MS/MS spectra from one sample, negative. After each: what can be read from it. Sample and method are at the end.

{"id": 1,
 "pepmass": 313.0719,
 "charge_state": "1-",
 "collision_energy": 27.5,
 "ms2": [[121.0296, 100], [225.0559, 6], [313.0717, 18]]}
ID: Composition C17H13O6-; not identified further. Confidence 0.99.
Annotated peaks: 121.0296 = C7H5O2- (C10H8O4 lost) | 225.0559 = C14H9O3- (C3H4O3 lost) | 313.0717 = precursor

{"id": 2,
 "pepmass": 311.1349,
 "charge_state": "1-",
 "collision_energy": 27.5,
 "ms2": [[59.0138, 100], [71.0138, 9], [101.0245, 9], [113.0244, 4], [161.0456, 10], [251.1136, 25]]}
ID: Composition C12H23O9-; not identified further. Confidence 1.00.
Annotated peaks: 59.0138 = C2H3O2- | 71.0138 = C3H3O2- | 101.0245 = C4H5O3- | 113.0244 = C5H5O3- (C7H18O6 lost) | 161.0456 = C6H9O5- (C6H14O4 lost) | 251.1136 = C10H19O7- (C2H4O2 lost)

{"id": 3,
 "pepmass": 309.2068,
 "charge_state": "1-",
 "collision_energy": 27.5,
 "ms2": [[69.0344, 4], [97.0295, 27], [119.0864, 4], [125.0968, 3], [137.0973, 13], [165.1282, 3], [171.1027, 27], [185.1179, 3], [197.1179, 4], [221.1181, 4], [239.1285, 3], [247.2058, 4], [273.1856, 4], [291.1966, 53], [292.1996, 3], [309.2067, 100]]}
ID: Composition C18H29O4-; not identified further. Confidence 1.00.
Annotated peaks: 69.0344 = C4H5O- | 97.0295 = C5H5O2- | 119.0864 = C9H11- (C9H18O4 lost) | 125.0968 = C8H13O- (C10H16O3 lost) | 137.0973 = C9H13O- (C9H16O3 lost) | 165.1282 = C11H17O- (C7H12O3 lost) | 171.1027 = C9H15O3- (C9H14O lost) | 185.1179 = C10H17O3- (C8H12O lost) | 221.1181 = C13H17O3- (C5H12O lost) | 291.1966 = C18H27O3- (H2O lost) | 309.2067 = precursor

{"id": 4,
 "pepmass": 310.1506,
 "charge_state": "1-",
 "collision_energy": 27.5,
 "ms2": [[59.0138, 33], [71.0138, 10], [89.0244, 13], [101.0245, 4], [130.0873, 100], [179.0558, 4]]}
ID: Tentative composition C12H24NO8-. Confidence 0.83.
Annotated peaks: 59.0138 = C2H3O2- | 71.0138 = C3H3O2- | 89.0244 = C3H5O3- | 101.0245 = C4H5O3- | 130.0873 = C6H12NO2- (C6H12O6 lost) | 179.0558 = C6H11O6- (C6H13NO2 lost)

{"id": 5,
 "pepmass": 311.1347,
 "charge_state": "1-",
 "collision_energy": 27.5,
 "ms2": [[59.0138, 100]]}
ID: Composition C12H23O9-; not identified further. Confidence 1.00.
Annotated peaks: 59.0138 = C2H3O2-

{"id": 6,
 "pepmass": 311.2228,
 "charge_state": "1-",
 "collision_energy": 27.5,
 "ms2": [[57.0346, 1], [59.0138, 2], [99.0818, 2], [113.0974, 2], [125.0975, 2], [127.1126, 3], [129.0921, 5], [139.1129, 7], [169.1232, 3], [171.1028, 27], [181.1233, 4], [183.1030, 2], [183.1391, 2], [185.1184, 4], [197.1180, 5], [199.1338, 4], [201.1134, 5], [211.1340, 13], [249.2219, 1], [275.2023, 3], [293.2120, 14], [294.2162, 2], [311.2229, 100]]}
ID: Composition C18H31O4-; not identified further. Confidence 1.00.
Annotated peaks: 57.0346 = C3H5O- | 59.0138 = C2H3O2- | 99.0818 = C6H11O- | 113.0974 = C7H13O- (C11H18O3 lost) | 125.0975 = C8H13O- (C10H18O3 lost) | 127.1126 = C8H15O- (C10H16O3 lost) | 129.0921 = C7H13O2- (C11H18O2 lost) | 139.1129 = C9H15O- (C9H16O3 lost) | 169.1232 = C10H17O2- (C8H14O2 lost) | 171.1028 = C9H15O3- (C9H16O lost) | 181.1233 = C11H17O2- (C7H14O2 lost) | 183.1030 = C10H15O3- (C8H16O lost) | 183.1391 = C11H19O2- (C7H12O2 lost) | 185.1184 = C10H17O3- (C8H14O lost) | 197.1180 = C11H17O3- (C7H14O lost) | 199.1338 = C11H19O3- (C7H12O lost) | 201.1134 = C10H17O4- (C8H14 lost) | 211.1340 = C12H19O3- (C6H12O lost) | 275.2023 = C18H27O2- (2 H2O lost) | 311.2229 = precursor

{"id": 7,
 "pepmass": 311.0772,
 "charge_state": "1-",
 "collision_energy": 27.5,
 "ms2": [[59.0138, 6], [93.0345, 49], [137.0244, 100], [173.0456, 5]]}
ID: Likely formula C14H16O8 ([M-H]-, ion C14H15O8-). Confidence 1.00.
Annotated peaks: 59.0138 = C2H3O2- | 93.0345 = C6H5O- | 137.0244 = C7H5O3- (C7H10O5 lost) | 173.0456 = C7H9O5- (C7H6O3 lost)
Structure candidates for C14H16O8 [M-H]-, most likely first: O=C(OC1CC(O)(C(=O)O)CC(O)C1O)c1ccc(O)cc1 (0.28) | O=C(C=Cc1ccco1)OC1(C(=O)O)CC(O)C(O)C(O)C1 (0.05) | something else (0.67)

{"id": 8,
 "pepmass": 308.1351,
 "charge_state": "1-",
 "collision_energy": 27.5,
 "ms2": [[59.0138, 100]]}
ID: Tentative composition C12H22NO8-. Confidence 0.84.
Annotated peaks: 59.0138 = C2H3O2-

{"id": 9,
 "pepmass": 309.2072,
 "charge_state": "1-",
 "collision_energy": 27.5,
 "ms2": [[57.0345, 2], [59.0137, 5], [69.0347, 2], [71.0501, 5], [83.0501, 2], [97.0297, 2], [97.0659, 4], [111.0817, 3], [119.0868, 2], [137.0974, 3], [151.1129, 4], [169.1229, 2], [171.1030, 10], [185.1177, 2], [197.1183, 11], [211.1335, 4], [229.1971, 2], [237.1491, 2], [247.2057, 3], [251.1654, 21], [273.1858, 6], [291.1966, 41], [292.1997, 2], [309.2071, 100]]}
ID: Composition C18H29O4-; not identified further. Confidence 1.00.
Annotated peaks: 57.0345 = C3H5O- | 59.0137 = C2H3O2- | 69.0347 = C4H5O- | 71.0501 = C4H7O- | 83.0501 = C5H7O- | 97.0297 = C5H5O2- | 97.0659 = C6H9O- | 111.0817 = C7H11O- (C11H18O3 lost) | 119.0868 = C9H11- (C9H18O4 lost) | 137.0974 = C9H13O- (C9H16O3 lost) | 151.1129 = C10H15O- (C8H14O3 lost) | 171.1030 = C9H15O3- (C9H14O lost) | 197.1183 = C11H17O3- (C7H12O lost) | 229.1971 = C17H25- (CH4O4 lost) | 251.1654 = C15H23O3- (C3H6O lost) | 291.1966 = C18H27O3- (H2O lost) | 309.2071 = precursor

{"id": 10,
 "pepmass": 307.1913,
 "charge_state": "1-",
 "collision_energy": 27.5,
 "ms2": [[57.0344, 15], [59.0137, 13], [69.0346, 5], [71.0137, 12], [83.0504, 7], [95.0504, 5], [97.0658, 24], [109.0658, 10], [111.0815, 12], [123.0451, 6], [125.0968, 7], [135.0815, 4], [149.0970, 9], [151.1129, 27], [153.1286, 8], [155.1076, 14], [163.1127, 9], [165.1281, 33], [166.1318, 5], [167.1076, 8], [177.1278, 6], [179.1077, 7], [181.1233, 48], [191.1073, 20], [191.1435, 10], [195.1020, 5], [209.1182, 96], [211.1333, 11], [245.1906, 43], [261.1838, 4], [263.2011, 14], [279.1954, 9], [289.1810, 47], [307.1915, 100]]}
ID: Composition C18H27O4-; not identified further. Confidence 1.00.
Annotated peaks: 57.0344 = C3H5O- | 59.0137 = C2H3O2- | 69.0346 = C4H5O- | 71.0137 = C3H3O2- | 83.0504 = C5H7O- | 95.0504 = C6H7O- | 97.0658 = C6H9O- | 109.0658 = C7H9O- (C11H18O3 lost) | 111.0815 = C7H11O- (C11H16O3 lost) | 123.0451 = C7H7O2- (C11H20O2 lost) | 125.0968 = C8H13O- (C10H14O3 lost) | 135.0815 = C9H11O- (C9H16O3 lost) | 149.0970 = C10H13O- (C8H14O3 lost) | 151.1129 = C10H15O- (C8H12O3 lost) | 153.1286 = C10H17O- (C8H10O3 lost) | 155.1076 = C9H15O2- (C9H12O2 lost) | 163.1127 = C11H15O- (C7H12O3 lost) | 165.1281 = C11H17O- (C7H10O3 lost) | 167.1076 = C10H15O2- (C8H12O2 lost) | 179.1077 = C11H15O2- (C7H12O2 lost) | 181.1233 = C11H17O2- (C7H10O2 lost) | 209.1182 = C12H17O3- (C6H10O lost) | 289.1810 = C18H25O3- (H2O lost) | 307.1915 = precursor

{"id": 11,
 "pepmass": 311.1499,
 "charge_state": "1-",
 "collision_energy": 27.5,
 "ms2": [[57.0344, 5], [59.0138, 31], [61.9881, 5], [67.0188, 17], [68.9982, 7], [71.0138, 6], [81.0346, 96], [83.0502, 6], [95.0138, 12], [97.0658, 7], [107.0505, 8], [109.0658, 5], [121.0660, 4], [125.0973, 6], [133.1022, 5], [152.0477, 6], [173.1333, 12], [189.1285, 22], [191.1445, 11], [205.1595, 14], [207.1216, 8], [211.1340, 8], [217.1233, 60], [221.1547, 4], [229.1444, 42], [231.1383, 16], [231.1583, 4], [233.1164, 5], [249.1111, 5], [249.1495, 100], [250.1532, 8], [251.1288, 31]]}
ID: Composition C16H23O6-; not identified further. Confidence 0.99.
Annotated peaks: 57.0344 = C3H5O- | 59.0138 = C2H3O2- | 67.0188 = C4H3O- | 68.9982 = C3HO2- | 71.0138 = C3H3O2- | 81.0346 = C5H5O- | 83.0502 = C5H7O- | 95.0138 = C5H3O2- | 97.0658 = C6H9O- | 107.0505 = C7H7O- | 109.0658 = C7H9O- | 121.0660 = C8H9O- (C8H14O5 lost) | 125.0973 = C8H13O- (C8H10O5 lost) | 133.1022 = C10H13- (C6H10O6 lost) | 173.1333 = C13H17- (C3H6O6 lost) | 189.1285 = C13H17O- (C3H6O5 lost) | 191.1445 = C13H19O- (C3H4O5 lost) | 205.1595 = C14H21O- (C2H2O5 lost) | 211.1340 = C12H19O3- (C4H4O3 lost) | 217.1233 = C14H17O2- (C2H6O4 lost) | 221.1547 = C14H21O2- (C2H2O4 lost) | 229.1444 = C12H21O4- (C4H2O2 lost) | 249.1495 = C15H21O3- (CH2O3 lost) | 251.1288 = C14H19O4- (C2H4O2 lost)

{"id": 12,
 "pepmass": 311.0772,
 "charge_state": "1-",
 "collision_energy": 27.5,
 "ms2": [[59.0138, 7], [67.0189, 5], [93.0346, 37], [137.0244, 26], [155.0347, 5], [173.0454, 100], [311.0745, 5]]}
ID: Composition C14H15O8-; not identified further. Likely class: Organooxygen compounds. Confidence 1.00.
Annotated peaks: 59.0138 = C2H3O2- | 67.0189 = C4H3O- | 93.0346 = C6H5O- | 137.0244 = C7H5O3- (C7H10O5 lost) | 155.0347 = C7H7O4- (C7H8O4 lost) | 173.0454 = C7H9O5- (C7H6O3 lost) | 311.0745 = precursor

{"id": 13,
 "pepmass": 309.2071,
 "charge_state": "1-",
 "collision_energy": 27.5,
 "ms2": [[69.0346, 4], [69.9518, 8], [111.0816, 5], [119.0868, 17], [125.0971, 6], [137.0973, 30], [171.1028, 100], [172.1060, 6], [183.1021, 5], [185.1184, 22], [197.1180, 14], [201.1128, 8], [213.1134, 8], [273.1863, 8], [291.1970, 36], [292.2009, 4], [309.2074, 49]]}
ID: Level 3: related to FA 18:2;O3, with -H2O (-18.0106 Da). That gives C18H29O4-. The link is tentative.
Annotated peaks: 69.0346 = C4H5O- | 119.0868 = C9H11- (C9H18O4 lost) | 125.0971 = C8H13O- (C10H16O3 lost) | 137.0973 = C9H13O- (C9H16O3 lost) | 171.1028 = C9H15O3- (C9H14O lost) | 185.1184 = C10H17O3- (C8H12O lost) | 213.1134 = C11H17O4- (C7H12 lost) | 273.1863 = C18H25O2- (2 H2O lost) | 291.1970 = C18H27O3- (H2O lost) | 309.2074 = precursor

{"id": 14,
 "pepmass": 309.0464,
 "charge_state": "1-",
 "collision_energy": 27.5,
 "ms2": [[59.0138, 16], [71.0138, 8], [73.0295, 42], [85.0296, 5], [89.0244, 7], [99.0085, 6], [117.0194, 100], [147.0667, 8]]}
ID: Likely formula C10H14O11 ([M-H]-, ion C10H13O11-). Confidence 0.93.
Annotated peaks: 59.0138 = C2H3O2- | 71.0138 = C3H3O2- | 73.0295 = C3H5O2- | 85.0296 = C4H5O2- | 89.0244 = C3H5O3- | 99.0085 = C4H3O3- | 117.0194 = C4H5O4- (C6H8O7 lost) | 147.0667 = C6H11O4- (C4H2O7 lost)

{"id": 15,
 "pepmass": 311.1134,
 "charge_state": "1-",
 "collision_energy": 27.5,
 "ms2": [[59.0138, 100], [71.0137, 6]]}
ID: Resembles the [M-H]- spectrum of Salidroside (OCC1OC(OCCc2ccc(O)cc2)C(O)C(O)C1O, m/z 299.1136); the precursor differs by +C. That gives C15H20O7 ([M-H]-). Treat the relationship as a lead only.
Annotated peaks: 59.0138 = C2H3O2- | 71.0137 = C3H3O2-

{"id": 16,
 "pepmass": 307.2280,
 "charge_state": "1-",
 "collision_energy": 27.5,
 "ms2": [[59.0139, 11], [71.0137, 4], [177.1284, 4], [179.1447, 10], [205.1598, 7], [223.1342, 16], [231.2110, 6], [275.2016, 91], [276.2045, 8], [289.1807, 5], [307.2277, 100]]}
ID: Likely formula C19H32O3 ([M-H]-, ion C19H31O3-). Likely class: Fatty Acyls. Confidence 0.97.
Annotated peaks: 59.0139 = C2H3O2- | 71.0137 = C3H3O2- | 177.1284 = C12H17O- (C7H14O2 lost) | 179.1447 = C12H19O- (C7H12O2 lost) | 205.1598 = C14H21O- (C5H10O2 lost) | 223.1342 = C13H19O3- (C6H12 lost) | 275.2016 = C18H27O2- (CH4O lost) | 307.2277 = precursor
Structure candidates for C19H32O3 [M-H]-, most likely first: 13-methoxyoctadeca-9,11,15-trienoic acid, CCC=CCC(C=CC=CCCCCCCCC(=O)O)OC (0.34) | CCCCCC=CC(C=CCC=CCCCCC(=O)O)OC (0.11) | 9-methoxyoctadeca-10,12,15-trienoic acid, CCC=CCC=CC=CC(CCCCCCCC(=O)O)OC (0.06) | something else (0.49)

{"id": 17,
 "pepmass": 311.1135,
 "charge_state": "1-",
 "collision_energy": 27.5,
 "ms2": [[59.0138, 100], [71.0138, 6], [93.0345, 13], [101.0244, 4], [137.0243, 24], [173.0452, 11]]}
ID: Level 3: related to the [M-H]- ion of Salidroside, OCC1OC(OCCc2ccc(O)cc2)C(O)C(O)C1O, with +C (+12.0000 Da). That gives C15H20O7 ([M-H]-). The scaffold is a hypothesis.
Annotated peaks: 59.0138 = C2H3O2- | 71.0138 = C3H3O2- | 93.0345 = C6H5O- | 101.0244 = C4H5O3- | 137.0243 = C7H5O3- (C8H14O4 lost)

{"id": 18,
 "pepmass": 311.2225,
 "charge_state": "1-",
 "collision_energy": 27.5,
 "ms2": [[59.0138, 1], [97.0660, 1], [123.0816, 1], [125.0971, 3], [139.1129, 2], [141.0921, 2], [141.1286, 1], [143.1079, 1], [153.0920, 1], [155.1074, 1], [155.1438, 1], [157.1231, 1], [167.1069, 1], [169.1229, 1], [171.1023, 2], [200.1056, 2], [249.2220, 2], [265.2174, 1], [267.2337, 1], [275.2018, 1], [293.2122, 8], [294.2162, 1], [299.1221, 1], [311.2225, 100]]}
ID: Composition C18H31O4-; not identified further. Likely class: Fatty Acyls. Confidence 1.00.
Annotated peaks: 59.0138 = C2H3O2- | 97.0660 = C6H9O- | 123.0816 = C8H11O- (C10H20O3 lost) | 125.0971 = C8H13O- (C10H18O3 lost) | 139.1129 = C9H15O- (C9H16O3 lost) | 141.0921 = C8H13O2- (C10H18O2 lost) | 141.1286 = C9H17O- (C9H14O3 lost) | 143.1079 = C8H15O2- (C10H16O2 lost) | 153.0920 = C9H13O2- (C9H18O2 lost) | 155.1074 = C9H15O2- (C9H16O2 lost) | 155.1438 = C10H19O- (C8H12O3 lost) | 157.1231 = C9H17O2- (C9H14O2 lost) | 171.1023 = C9H15O3- (C9H16O lost) | 265.2174 = C17H29O2- (CH2O2 lost) | 267.2337 = C17H31O2- (CO2 lost) | 275.2018 = C18H27O2- (2 H2O lost) | 293.2122 = C18H29O3- (H2O lost) | 311.2225 = precursor

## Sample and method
Organism listed for the study: Broussonetia papyrifera
Instrument: Q Exactive
Title: Reference metabolome of Broussonetia papyrifera, several tissues, redundant spectra removed
